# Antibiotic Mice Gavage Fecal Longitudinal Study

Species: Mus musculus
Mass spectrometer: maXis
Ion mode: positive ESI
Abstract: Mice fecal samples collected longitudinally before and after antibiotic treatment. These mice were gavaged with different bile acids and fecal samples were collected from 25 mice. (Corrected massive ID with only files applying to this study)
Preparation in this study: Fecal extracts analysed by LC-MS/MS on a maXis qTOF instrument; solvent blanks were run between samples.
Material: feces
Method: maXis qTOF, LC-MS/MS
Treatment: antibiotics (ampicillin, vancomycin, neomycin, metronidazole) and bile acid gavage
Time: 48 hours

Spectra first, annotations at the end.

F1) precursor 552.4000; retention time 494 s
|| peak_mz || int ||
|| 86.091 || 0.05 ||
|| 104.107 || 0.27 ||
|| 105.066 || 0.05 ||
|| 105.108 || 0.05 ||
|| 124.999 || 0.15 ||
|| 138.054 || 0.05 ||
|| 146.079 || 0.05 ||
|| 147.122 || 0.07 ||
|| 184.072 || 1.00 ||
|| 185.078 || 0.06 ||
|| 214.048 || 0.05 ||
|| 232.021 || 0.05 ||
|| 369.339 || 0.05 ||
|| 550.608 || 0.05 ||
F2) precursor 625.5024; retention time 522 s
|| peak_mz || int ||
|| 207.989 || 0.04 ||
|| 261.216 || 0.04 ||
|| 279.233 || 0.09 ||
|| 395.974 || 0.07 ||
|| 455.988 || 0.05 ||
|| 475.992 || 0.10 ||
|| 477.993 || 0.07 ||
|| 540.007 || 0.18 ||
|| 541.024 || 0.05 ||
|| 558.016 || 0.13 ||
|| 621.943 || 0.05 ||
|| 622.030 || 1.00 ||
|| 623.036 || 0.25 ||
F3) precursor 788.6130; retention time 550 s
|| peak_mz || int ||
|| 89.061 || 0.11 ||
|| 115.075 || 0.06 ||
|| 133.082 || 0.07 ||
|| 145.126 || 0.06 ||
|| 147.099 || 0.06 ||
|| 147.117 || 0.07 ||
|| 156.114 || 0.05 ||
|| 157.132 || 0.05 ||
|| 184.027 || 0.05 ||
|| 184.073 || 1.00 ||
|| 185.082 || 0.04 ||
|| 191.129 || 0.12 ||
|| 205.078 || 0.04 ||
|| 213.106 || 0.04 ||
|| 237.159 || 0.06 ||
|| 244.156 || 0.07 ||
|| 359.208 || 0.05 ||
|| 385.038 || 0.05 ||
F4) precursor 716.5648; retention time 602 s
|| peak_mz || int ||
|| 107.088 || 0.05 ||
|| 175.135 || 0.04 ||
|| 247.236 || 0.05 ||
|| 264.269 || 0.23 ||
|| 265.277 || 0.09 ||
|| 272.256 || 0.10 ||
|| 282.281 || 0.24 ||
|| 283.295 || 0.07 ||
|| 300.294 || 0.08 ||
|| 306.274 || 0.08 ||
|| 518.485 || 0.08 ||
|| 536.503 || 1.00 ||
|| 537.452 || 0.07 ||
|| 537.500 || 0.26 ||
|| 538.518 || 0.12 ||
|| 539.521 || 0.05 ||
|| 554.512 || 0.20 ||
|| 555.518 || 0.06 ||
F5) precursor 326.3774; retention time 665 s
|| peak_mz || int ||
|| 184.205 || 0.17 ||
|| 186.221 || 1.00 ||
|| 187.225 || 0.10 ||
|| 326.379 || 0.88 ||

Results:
F1 (552.4000): [M+H]+ of LPC 20:0, C28H58NO7P (rule-based lipid annotation).
Fragment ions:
- 214.048: C5H13NO6P+
- 138.054: C7H8NO2+
- 104.107: C5H14NO+
F2 (625.5024): No confident match or formula.
F3 (788.6130): [M+H]+ of PC 36:1, C44H86NO8P (rule-based lipid annotation).
Fragment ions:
- 244.156: C12H22NO4+
- 191.129: C12H17NO+•
- 184.073: C5H15NO4P+
- 147.117: C11H15+
- 115.075: C6H11O2+
F4 (716.5648): C40H78NO9+; most likely C40H77NO9 as [M+H]+. No structure assigned. Class: Sphingolipids. (p = 0.95).
Fragment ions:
- 554.512: C34H68NO4+
- 538.518: C34H68NO3+
- 537.452: C33H61O5+
- 536.503: C34H66NO3+
- 264.269: C18H34N+
F5 (326.3774): [M]+ of C22H48N: Didecyl-dimethylammonium, CCCCCCCCCC[N+](C)(C)CCCCCCCCCC, or an isomer much like it. Class: Organonitrogen compounds.
Fragment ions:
- 326.379: precursor
- 186.221: C12H28N+
- 184.205: C12H26N+
Candidates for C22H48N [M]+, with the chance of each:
- Didecyl-dimethylammonium, CCCCCCCCCC[N+](C)(C)CCCCCCCCCC (0.96)
- something else (0.04)
